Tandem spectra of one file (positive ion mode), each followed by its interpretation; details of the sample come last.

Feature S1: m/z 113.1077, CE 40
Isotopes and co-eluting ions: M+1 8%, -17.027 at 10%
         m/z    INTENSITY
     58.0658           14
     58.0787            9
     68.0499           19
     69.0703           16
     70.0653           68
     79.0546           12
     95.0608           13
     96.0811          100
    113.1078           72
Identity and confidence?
Composition C6H13N2+; not identified further. (p = 1.00). Retention time: 12.8 min.
Annotated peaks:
58.0658 = C3H8N+ (C3H5N lost)
68.0499 = C4H6N+ (C2H7N lost)
69.0703 = C5H9+ (CH4N2 lost)
70.0653 = C4H8N+ (C2H5N lost)
96.0811 = C6H10N+ (NH3 lost)
113.1078 = C6H13N2+ (precursor)

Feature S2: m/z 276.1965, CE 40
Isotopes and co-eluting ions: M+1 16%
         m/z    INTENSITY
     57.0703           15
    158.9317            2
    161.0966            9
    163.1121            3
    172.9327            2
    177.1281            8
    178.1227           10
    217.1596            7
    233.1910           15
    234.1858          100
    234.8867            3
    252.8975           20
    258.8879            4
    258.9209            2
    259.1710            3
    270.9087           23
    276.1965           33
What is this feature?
Composition C17H26NO2+; not identified further. (p = 0.93). Retention time: 12.8 min.
Annotated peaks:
57.0703 = C4H9+
161.0966 = C11H13O+
177.1281 = C12H17O+ (C5H9NO lost)
178.1227 = C11H16NO+ (C6H10O lost)
217.1596 = C15H21O+ (C2H5NO lost)
233.1910 = C16H25O+ (HNCO lost)
234.1858 = C15H24NO+ (C2H2O lost)
276.1965 = C17H26NO2+ (precursor)
Possible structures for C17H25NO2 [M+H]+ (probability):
CC(C)(C)c1cc(C2CC(=O)N2)cc(C(C)(C)C)c1O (in silico), p=10%
3-(3,5-ditert-butyl-2-hydroxyphenyl)prop-2-enamide, CC(C)(C)c1cc(C=CC(N)=O)c(O)c(C(C)(C)C)c1, p=3%
something else, p=87%

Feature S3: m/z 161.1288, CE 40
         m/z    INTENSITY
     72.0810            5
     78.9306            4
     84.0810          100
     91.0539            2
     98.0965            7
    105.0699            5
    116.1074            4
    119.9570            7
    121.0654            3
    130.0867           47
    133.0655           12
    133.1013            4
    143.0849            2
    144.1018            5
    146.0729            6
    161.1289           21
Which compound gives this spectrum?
Composition C7H17N2O2+; not identified further. Class: Carboxylic acids and derivatives. (p = 1.00). Retention time: 12.8 min.
Annotated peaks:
72.0810 = C4H10N+ (C3H7NO2 lost)
84.0810 = C5H10N+ (C2H7NO2 lost)
98.0965 = C6H12N+ (CH5NO2 lost)
130.0867 = C6H12NO2+ (CH5N lost)
144.1018 = C7H14NO2+ (NH3 lost)
161.1289 = C7H17N2O2+ (precursor)

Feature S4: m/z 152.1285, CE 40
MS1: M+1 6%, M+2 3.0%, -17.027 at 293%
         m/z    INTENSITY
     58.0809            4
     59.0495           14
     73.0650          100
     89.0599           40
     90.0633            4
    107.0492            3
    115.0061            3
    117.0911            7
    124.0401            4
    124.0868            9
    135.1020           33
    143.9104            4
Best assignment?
Ion C6H18NO3+, likely [M+NH4]+ of C6H14O3; structure open. Class: Organooxygen compounds. (p = 0.97). Retention time: 12.9 min.
Annotated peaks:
59.0495 = C3H7O+ (C3H11NO2 lost)
73.0650 = C4H9O+ (C2H9NO2 lost)
89.0599 = C4H9O2+ (C2H9NO lost)
117.0911 = C6H13O2+ (H2O + NH3 lost)
135.1020 = C6H15O3+ (NH3 lost)
Possible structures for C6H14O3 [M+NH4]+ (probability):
2-(2-Ethoxyethoxy)ethanol, CCOCCOCCO, p=60%
something else, p=40%

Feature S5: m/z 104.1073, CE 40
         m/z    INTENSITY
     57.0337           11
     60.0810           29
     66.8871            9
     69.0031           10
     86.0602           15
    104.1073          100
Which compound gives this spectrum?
Composition C5H14NO+; not identified further. Class: Organonitrogen compounds. (p = 1.00). Retention time: 12.9 min.
Annotated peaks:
57.0337 = C3H5O+ (C2H9N lost)
60.0810 = C3H10N+ (C2H4O lost)
104.1073 = C5H14NO+ (precursor)

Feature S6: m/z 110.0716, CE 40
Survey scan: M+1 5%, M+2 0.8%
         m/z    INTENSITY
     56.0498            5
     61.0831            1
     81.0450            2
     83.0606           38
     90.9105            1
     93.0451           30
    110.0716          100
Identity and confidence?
Composition C5H8N3+; not identified further. May be an in-source fragment. (p = 1.00). Retention time: 12.9 min.
Annotated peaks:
56.0498 = C3H6N+ (C2H2N2 lost)
81.0450 = C4H5N2+ (CH3N lost)
83.0606 = C4H7N2+ (HCN lost)
93.0451 = C5H5N2+ (NH3 lost)
110.0716 = C5H8N3+ (precursor)

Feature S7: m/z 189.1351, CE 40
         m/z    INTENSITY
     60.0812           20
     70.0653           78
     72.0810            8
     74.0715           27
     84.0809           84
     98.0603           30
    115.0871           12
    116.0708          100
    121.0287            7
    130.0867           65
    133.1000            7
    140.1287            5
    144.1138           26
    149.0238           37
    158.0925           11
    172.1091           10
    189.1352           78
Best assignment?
Composition C7H17N4O2+; not identified further. Class: Carboxylic acids and derivatives. (p = 1.00). Retention time: 12.9 min.
Annotated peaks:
60.0812 = C3H10N+
70.0653 = C4H8N+
72.0810 = C4H10N+
84.0809 = C5H10N+
98.0603 = C5H8NO+ (C2H9N3O lost)
115.0871 = C5H11N2O+ (C2H6N2O lost)
116.0708 = C5H10NO2+ (C2H7N3 lost)
130.0867 = C6H12NO2+ (CH5N3 lost)
144.1138 = C6H14N3O+ (CH3NO lost)
158.0925 = C6H12N3O2+ (CH5N lost)
172.1091 = C7H14N3O2+ (NH3 lost)
189.1352 = C7H17N4O2+ (precursor)

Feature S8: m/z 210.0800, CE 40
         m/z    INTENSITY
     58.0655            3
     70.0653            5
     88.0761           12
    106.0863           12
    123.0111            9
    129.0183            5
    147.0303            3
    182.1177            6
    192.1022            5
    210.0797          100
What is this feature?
Composition C7H16NO4S+; not identified further. (p = 0.97). Retention time: 12.9 min.
Annotated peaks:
58.0655 = C3H8N+
70.0653 = C4H8N+
88.0761 = C4H10NO+
106.0863 = C4H12NO2+
123.0111 = C3H7O3S+ (C4H9NO lost)
210.0797 = C7H16NO4S+ (precursor)
Possible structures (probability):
3-[bis(2-hydroxyethyl)amino]propane-1-sulfonic acid, O=S(=O)(O)CCCN(CCO)CCO as [M+H-H2O]+, p=19%
3[N-Morpholino]propane sulfonic acid, O=S(=O)(O)CCCN1CCOCC1 as [M+H]+, p=4%
something else, p=77%

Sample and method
Acquired on: Thermo Q Exactive HF-X Orbitrap
Preparation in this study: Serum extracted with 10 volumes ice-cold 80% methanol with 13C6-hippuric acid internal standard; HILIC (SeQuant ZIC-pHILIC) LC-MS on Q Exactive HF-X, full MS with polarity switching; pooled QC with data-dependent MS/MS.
Study design: Mice were infected intraperitoneally with Escherichia coli and serum was collected 48 hours later to study changes in microbial metabolites. Infected mice are compared with uninfected controls by non-targeted metabolomics.
Run details: run type: pooled QC; method: positive ion data-dependent MS/MS; material: Blood (serum); chromatography: HILIC; SeQuant ZIC- pHILIC (150 x 2.1mm,5um)
Title: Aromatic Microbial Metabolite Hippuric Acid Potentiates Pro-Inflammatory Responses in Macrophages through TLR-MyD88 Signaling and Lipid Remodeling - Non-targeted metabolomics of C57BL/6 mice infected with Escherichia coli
